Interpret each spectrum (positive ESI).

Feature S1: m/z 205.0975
+++ (20-100%): 146.060 [C9H8NO+ (C2H5NO lost)]	188.072 | ++ (5-20%): 118.065 [C8H8N+ (C3H5NO2 lost)]	132.080 [C9H10N+ (C2H3NO2 lost)]	143.073	144.080	147.063	170.060 [C11H8NO+ (H2O + NH3 lost)]	189.074	205.097 [C11H13N2O2+ precursor] | + (0-5%): 159.091 [C10H11N2+ (CH2O2 lost)]
Assignment: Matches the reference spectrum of Tryptophan. Formula C11H12N2O2, ion [M+H]+, structure NC(Cc1c[nH]c2ccccc12)C(=O)O. Ambiguous: O=C(O)CNCc1c[nH]c2ccccc12 fits too. Elutes at 1.5 min.

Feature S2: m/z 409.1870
+++ (20-100%): 188.071 [C11H10NO2+]	205.098 [C11H13N2O2+] | ++ (5-20%): 144.081 [C10H10N+]	146.060 [C9H8NO+]	159.092 [C10H11N2+]	189.073	206.102 | + (0-5%): 118.065 [C8H8N+]	170.060 [C11H8NO+]
Assignment: The ion is C22H25N4O4+. Elutes at 2.2 min.

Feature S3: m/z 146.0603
+++ (20-100%): 118.065 [C8H8N+ (CO lost)]	146.060 [C9H8NO+ precursor] | ++ (5-20%): 117.058 | + (0-5%): 91.054 [C7H7+ (C2HNO lost)]	119.069
Assignment: The ion is C9H8NO+. Elutes at 2.2 min.

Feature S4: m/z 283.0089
+++ (20-100%): 223.971 [C9H7BrNO+ (C2H5NO lost)]	225.968	265.981 [C11H9BrNO2+ (NH3 lost)]	267.980 | ++ (5-20%): 117.058 [C8H7N+•]	143.073	224.975	237.001	266.983	283.010 [C11H12BrN2O2+ precursor] | + (0-5%): 239.003	268.981
Assignment: C11H12BrN2O2+; most likely C11H11BrN2O2 as [M+H]+. No structure assigned. Elutes at 3.2 min.
Possible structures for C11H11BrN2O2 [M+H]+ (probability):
- 5-Bromo-tryptophan, NC(Cc1c[nH]c2ccc(Br)cc12)C(=O)O, p=16%
- 2-amino-3-(6-bromo-1H-indol-3-yl)propanoic acid, NC(Cc1c[nH]c2cc(Br)ccc12)C(=O)O, p=16%
- none of these, p=68%

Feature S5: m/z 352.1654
+++ (20-100%): 120.081 [C8H10N+ phenylalanine immonium]	188.071 [C11H10NO2+ (piece *C(Cc1c[nH]c2ccccc12)C(=O)O)]	205.097 [C11H13N2O2+ (piece *NC(Cc1c[nH]c2ccccc12)C(=O)O)]	352.164 [C20H22N3O3+ precursor] | ++ (5-20%): 121.085	144.079	146.059 [C9H8NO+]	189.075 | + (0-5%): 130.064 [C9H8N+ indolylmethyl (quinolinium)]	175.086 [C10H11N2O+]	206.103
Assignment: Level 2: H-phe-trp-oh | C20H21N3O3 | [M+H]+ | NC(Cc1ccccc1)C(=O)NC(Cc1c[nH]c2ccccc12)C(=O)O Regioisomers cannot be ruled out by MS2. Elutes at 3.5 min.

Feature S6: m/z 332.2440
+++ (20-100%): 85.028 [C4H5O2+]	123.115	332.244 [C17H34NO5+ precursor] | ++ (5-20%): 86.099	87.098	122.968	130.066	144.101 [C7H14NO2+]	174.997	176.074	183.081	189.044	193.124	205.010	221.109	249.165	282.018	305.049
Assignment: [M+H]+ of CAR 10:0;O, C17H33NO5 (rule-based lipid annotation). Only the carbons, unsaturation and extra oxygens of the chain are known. Elutes at 3.6 min.

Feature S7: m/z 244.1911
+++ (20-100%): 198.186 [C12H24NO+ (CH2O2 lost)]	244.192 [C13H26NO3+ precursor] | ++ (5-20%): 143.079	156.137	159.971	162.005	185.095	198.129	199.190	223.092 | + (0-5%): 123.050	140.142 [C9H18N+]	146.087	147.001	152.053	193.076	196.087	222.071
Assignment: The ion is C13H26NO3+. Elutes at 3.8 min.

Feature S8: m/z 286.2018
+++ (20-100%): 85.029 [C4H5O2+]	286.202 [C15H28NO4+ precursor] | ++ (5-20%): 227.129 | + (0-5%): 86.033	125.097	144.104	228.131
Assignment: The ion is C15H28NO4+. Class: Fatty Acyls. Elutes at 3.9 min.

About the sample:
Source: Homo sapiens
Mass spectrometer: maXis 4G
Preparation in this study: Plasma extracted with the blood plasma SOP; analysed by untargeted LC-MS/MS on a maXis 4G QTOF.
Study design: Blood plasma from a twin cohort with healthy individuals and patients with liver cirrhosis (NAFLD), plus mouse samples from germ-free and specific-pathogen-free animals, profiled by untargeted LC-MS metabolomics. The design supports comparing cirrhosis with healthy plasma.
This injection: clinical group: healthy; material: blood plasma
Title: Nobel twin study blood plasma
